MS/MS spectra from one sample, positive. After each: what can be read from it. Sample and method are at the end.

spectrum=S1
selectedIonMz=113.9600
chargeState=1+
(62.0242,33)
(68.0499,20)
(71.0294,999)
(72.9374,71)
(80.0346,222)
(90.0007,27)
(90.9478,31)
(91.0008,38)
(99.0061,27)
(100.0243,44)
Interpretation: Not annotated. Retention time: 4.1 min.

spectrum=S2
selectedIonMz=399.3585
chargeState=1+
(57.0705,43)
(71.0859,57)
(73.0288,83)
(81.0700,28) C6H9+
(84.0809,999) C5H10N+
(85.1014,39) C6H13+
(89.0597,91)
(95.0856,28) C7H11+
(101.1075,33) C5H13N2+
(111.0445,29)
(129.1023,753) C6H13N2O+
(130.0864,435) C6H12NO2+
(133.0862,76)
(147.1130,249) C6H15N2O2+
(336.3261,29) C22H42NO+ (loss of CH5NO2)
(358.1511,24)
(399.3589,615) precursor
Interpretation: [M+H]+ of Lys-C17:0 (C23H46N2O3); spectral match. CCCCCCCCCCCCCCCCC(=O)NC(CCCCN)C(=O)O Branching and double-bond position are not determined by this spectrum. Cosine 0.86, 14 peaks. Retention time: 4.2 min.

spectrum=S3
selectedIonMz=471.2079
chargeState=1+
(56.0045,20)
(59.0610,25)
(73.0286,34)
(89.0599,28)
(120.0446,39)
(250.1024,359) C17H13FN+
(292.1123,53)
(310.1236,382)
(311.1267,35)
(336.1028,37)
(352.1709,999)
(352.2140,54)
(353.1747,102)
(378.1497,357)
(403.1465,48) C24H20FN2O3+ (loss of C5H8)
(471.2086,49) precursor
Interpretation: Likely formula C29H27FN2O3 ([M+H]+, ion C29H28FN2O3+). Confidence 0.99. Retention time: 4.2 min.
Ranked candidates for C29H27FN2O3 [M+H]+: CC(C)c1c(C(=O)Nc2ccccc2)c(-c2ccccc2)c(-c2ccc(F)cc2)n1CCC(=O)O (in silico) 0.16; something else 0.84

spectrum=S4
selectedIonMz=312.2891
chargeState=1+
(55.0547,48) C4H7+
(57.0705,49) C4H9+
(67.0545,43) C5H7+
(69.0703,146) C5H9+
(71.0860,39)
(73.0288,178) C3H5O2+
(80.9480,56)
(81.0702,147) C6H9+
(83.0858,124) C6H11+
(84.9602,35)
(89.0600,289)
(91.0544,53) C7H7+
(95.0856,161) C7H11+
(97.1012,202) C7H13+
(105.0701,216) C8H9+
(107.0858,33)
(109.1014,182) C8H13+
(109.9776,38)
(114.1282,33)
(117.0702,28)
(123.1164,38)
(133.0860,71)
(135.1170,42) C10H15+ (loss of C9H23NO2)
(143.1068,155) C8H15O2+ (loss of C11H23N)
(145.1015,113) C11H13+ (loss of C8H25NO2)
(154.1488,27)
(163.1376,30)
(170.0961,255)
(248.9015,123)
(249.1639,65)
(266.2840,999) C18H36N+ (loss of CH2O2)
(266.9102,43)
(267.2878,37)
(277.2164,45)
(295.2273,58)
(312.2891,263) precursor
Interpretation: Likely formula C19H37NO2 ([M+H]+, ion C19H38NO2+). Confidence 0.84. Retention time: 4.2 min.
Ranked candidates for C19H37NO2 [M+H]+: CCCCCCCCC=CCCCCCCCC(N)C(=O)O (in silico) 0.11; 1-aminocyclooctadecane-1-carboxylic acid, NC1(C(=O)O)CCCCCCCCCCCCCCCCC1 0.05; something else 0.84

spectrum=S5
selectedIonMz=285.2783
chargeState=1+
(55.0548,219) C4H7+
(57.0340,33)
(57.0704,728) C4H9+
(67.0546,361) C5H7+
(69.0702,396) C5H9+
(71.0859,739) C5H11+
(73.0285,58) C3H5O2+
(80.9484,34)
(81.0700,999) C6H9+
(83.0856,302) C6H11+
(84.8750,31)
(85.0653,41) C5H9O+
(85.1013,221) C6H13+
(87.0804,31)
(89.0597,215)
(95.0855,716) C7H11+ (loss of C11H26O2)
(97.1012,285) C7H13+ (loss of C11H24O2)
(107.0492,179)
(108.0521,76)
(109.1011,515) C8H13+ (loss of C10H24O2)
(111.1168,150) C8H15+ (loss of C10H22O2)
(119.0853,30)
(123.1169,395) C9H15+ (loss of C9H22O2)
(125.1323,39)
(133.0864,159)
(137.1324,174) C10H17+ (loss of C8H20O2)
(141.1273,340) C9H17O+ (loss of C9H20O)
(155.1430,202) C10H19O+ (loss of C8H18O)
(155.8810,36)
(239.1491,66)
(240.1511,46)
(243.1366,42)
(249.2579,138) C18H33+ (loss of 2 H2O)
(253.2305,32)
(267.1940,37)
(267.2675,257) C18H35O+ (loss of H2O)
Interpretation: Likely formula C18H36O2 ([M+H]+, ion C18H37O2+). Confidence 0.94. Retention time: 4.3 min.

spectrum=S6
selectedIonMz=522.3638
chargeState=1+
(57.0707,51) C4H9+
(69.0705,39)
(80.9483,47)
(83.0857,22)
(97.1015,37)
(103.0396,42) C4H7O3+
(106.0503,98) C3H8NO3+
(118.0505,143) C4H8NO3+
(132.0934,26)
(227.2744,26)
(254.2845,773) C17H36N+
(279.0041,23)
(342.3009,999) C20H40NO3+ (loss of C6H12O6)
(343.3049,94)
(356.9127,24)
(360.3107,499) C20H42NO4+ (loss of C6H10O5)
(361.8031,26)
(368.7310,26)
(447.3519,24)
Interpretation: Likely formula C26H51NO9 ([M+H]+, ion C26H52NO9+). Confidence 0.96. Retention time: 4.3 min.

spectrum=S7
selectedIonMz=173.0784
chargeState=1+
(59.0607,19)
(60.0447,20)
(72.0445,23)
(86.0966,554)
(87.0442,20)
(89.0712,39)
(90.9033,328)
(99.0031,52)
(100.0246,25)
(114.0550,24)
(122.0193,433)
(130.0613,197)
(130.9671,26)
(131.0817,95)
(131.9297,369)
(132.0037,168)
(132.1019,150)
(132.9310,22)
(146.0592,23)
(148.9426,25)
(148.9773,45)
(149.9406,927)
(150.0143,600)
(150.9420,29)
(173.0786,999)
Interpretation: Unknown. Retention time: 4.3 min.

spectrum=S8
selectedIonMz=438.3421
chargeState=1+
(57.0703,682) C4H9+
(59.0496,452) C3H7O+
(69.0702,39)
(71.0858,999) C5H11+
(73.0652,41) C4H9O+
(80.9480,32)
(83.0855,43) C6H11+
(85.1014,224) C6H13+
(87.0442,111) C4H7O2+
(89.0597,672) C4H9O2+
(97.1011,60) C7H13+
(99.1168,43) C7H15+
(101.0706,53)
(102.8933,29)
(103.0390,477) C4H7O3+
(103.0755,360) C5H11O2+
(107.0698,35)
(109.1005,29)
(113.1325,58) C8H17+
(117.0548,53) C5H9O3+
(117.0909,140) C6H13O2+
(121.0863,46) C5H13O3+
(133.0857,462) C6H13O3+
(141.0260,35)
(147.0654,45) C6H11O4+
(177.1126,50) C8H17O4+
(207.1226,56) C9H19O5+
(239.1479,241) C10H23O6+ (loss of C12H25NO)
(244.9557,40)
(279.2593,36)
(311.2535,44)
(421.3529,68)
Interpretation: Likely formula C22H44O7 ([M+NH4]+, ion C22H48NO7+). Confidence 0.98. Retention time: 4.9 min.
Ranked candidates for C22H44O7 [M+NH4]+: 3,6,9,12,15-Pentaoxaheptacosanoicacid, CCCCCCCCCCCCOCCOCCOCCOCCOCC(=O)O 0.30; CCCCCCCCCCCCOC(=O)COCCOCCOCCOCCO (in silico) 0.04; something else 0.66

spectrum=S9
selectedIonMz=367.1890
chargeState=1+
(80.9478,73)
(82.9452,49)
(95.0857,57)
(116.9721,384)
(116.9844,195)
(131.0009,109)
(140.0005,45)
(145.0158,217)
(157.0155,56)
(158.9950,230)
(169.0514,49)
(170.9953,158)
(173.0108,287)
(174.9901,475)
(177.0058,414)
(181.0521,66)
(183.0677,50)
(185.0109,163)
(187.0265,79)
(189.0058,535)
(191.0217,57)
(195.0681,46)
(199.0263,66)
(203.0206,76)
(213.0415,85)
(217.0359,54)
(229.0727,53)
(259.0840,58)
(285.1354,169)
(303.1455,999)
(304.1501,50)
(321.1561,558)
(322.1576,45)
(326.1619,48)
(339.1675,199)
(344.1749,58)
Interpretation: No annotation. Retention time: 5.1 min.

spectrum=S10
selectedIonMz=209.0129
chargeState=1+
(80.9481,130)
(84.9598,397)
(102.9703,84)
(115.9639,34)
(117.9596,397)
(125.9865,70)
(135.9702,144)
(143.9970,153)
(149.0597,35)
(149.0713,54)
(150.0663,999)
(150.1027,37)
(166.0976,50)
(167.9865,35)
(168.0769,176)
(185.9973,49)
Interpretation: Unassigned. Retention time: 5.2 min.

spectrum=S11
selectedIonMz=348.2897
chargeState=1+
(57.0340,68) C3H5O+
(57.0707,34)
(62.0605,999) C2H8NO+
(67.0549,52) C5H7+
(69.0704,53) C5H9+
(75.0443,114) C3H7O2+
(79.0547,42) C6H7+
(80.9482,43)
(81.0701,110) C6H9+
(83.0856,59) C6H11+
(90.9766,78)
(91.0547,48) C7H7+
(93.0702,50) C7H9+
(95.0854,83) C7H11+
(97.1012,61) C7H13+
(105.0702,42) C8H9+
(107.0860,53) C8H11+
(109.1016,34)
(119.0862,37)
(121.1014,38)
(161.1331,32)
(325.1474,28)
(331.2650,34)
(348.2901,94) precursor
Interpretation: Level 3: NAE 20:4 | C22H37NO2 | [M+H]+. The chain is known only by its carbons and double bonds. Retention time: 5.3 min.

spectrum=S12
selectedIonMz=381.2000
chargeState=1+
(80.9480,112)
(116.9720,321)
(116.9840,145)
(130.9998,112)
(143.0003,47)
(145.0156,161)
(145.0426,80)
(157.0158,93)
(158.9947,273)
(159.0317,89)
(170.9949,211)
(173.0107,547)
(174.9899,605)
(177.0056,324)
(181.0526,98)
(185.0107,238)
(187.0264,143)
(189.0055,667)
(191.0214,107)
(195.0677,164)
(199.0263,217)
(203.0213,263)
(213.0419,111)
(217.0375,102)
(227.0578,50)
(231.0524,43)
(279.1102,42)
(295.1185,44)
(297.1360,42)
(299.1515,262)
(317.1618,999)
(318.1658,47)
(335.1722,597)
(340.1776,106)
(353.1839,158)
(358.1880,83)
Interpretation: No confident match or formula. Retention time: 5.3 min.

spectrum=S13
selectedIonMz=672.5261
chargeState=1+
(57.0705,125) C4H9+
(59.0498,62) C3H7O+
(71.0859,144) C5H11+
(73.0170,65)
(73.0287,90) C3H5O2+
(74.9909,53)
(80.9478,73)
(85.1012,72) C6H13+
(89.0597,999) C4H9O2+
(133.0861,382) C6H13O3+
(177.1121,94) C8H17O4+
(181.8500,63)
(315.3158,59)
(372.4612,69)
(430.3094,63)
(501.0995,66)
(627.4755,69)
(639.7245,68)
Interpretation: Likely formula C34H70O11 ([M+NH4]+, ion C34H74NO11+). Confidence 0.95. Retention time: 5.4 min.
Ranked candidates for C34H70O11 [M+NH4]+: CCCCCCCCCCCCCCOCCOCCOCCOCCOCCOCCOCCOCCOCCOCCO 0.30; CCCCCCCCCCCCOCC(C)OCC(C)OCCOCCOCCOCCOCCOCCOCCOCCO (in silico) 0.06; CCCCCCCCCCCOCC(C)OCC(C)OCC(C)OCCOCCOCCOCCOCCOCCOCCO 0.03; something else 0.61

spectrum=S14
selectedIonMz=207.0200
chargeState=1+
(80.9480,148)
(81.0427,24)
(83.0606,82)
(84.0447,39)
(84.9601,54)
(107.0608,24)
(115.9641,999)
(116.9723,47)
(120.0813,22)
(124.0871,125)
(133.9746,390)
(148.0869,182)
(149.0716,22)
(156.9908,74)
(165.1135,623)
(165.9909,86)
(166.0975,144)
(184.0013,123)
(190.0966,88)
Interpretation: No annotation. Retention time: 5.5 min.

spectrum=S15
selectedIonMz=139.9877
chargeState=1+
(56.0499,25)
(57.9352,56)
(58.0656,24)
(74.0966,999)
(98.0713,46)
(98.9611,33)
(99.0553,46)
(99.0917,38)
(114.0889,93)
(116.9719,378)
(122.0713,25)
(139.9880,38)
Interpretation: No confident match or formula. Retention time: 5.6 min.

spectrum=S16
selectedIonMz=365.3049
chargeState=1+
(55.0547,54) C4H7+
(57.0339,700) C3H5O+
(67.0545,316) C5H7+
(69.0701,73) C5H9+
(75.0443,685) C3H7O2+
(79.0544,122) C6H7+
(81.0700,848) C6H9+
(83.0856,126) C6H11+
(91.0542,98) C7H7+
(93.0546,565) C3H9O3+
(93.0699,236) C7H9+
(95.0855,999) C7H11+
(97.1013,126) C7H13+
(105.0698,90) C8H9+
(107.0855,218) C8H11+
(109.1012,390) C8H13+
(111.1168,44) C8H15+
(119.0855,116) C9H11+
(121.1012,842) C9H13+
(123.1168,220) C9H15+
(133.1011,201) C10H13+
(135.1168,744) C10H15+
(137.1325,123) C10H17+
(145.1011,47) C11H13+
(147.1168,143) C11H15+
(149.1325,376) C11H17+
(151.1481,62) C11H19+
(161.1325,472) C12H17+
(163.1482,271) C12H19+
(175.1482,295) C13H19+ (loss of C10H22O3)
(177.1637,427) C13H21+ (loss of C10H20O3)
(189.1638,120) C14H21+ (loss of C9H20O3)
(191.1794,175) C14H23+ (loss of C9H18O3)
(203.1799,45) C15H23+ (loss of C8H18O3)
(273.2574,352) C20H33+ (loss of C3H8O3)
(365.3058,111) precursor
Interpretation: Ion formula C23H41O3+; adduct and structure open. Confidence 1.00. Retention time: 5.8 min.

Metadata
Source given for the study: environmental samples
Instrument: Q Exactive
Preparation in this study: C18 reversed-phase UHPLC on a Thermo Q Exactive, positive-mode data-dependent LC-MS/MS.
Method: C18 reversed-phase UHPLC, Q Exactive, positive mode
Title: EMP 500 Metabolomics
Tags: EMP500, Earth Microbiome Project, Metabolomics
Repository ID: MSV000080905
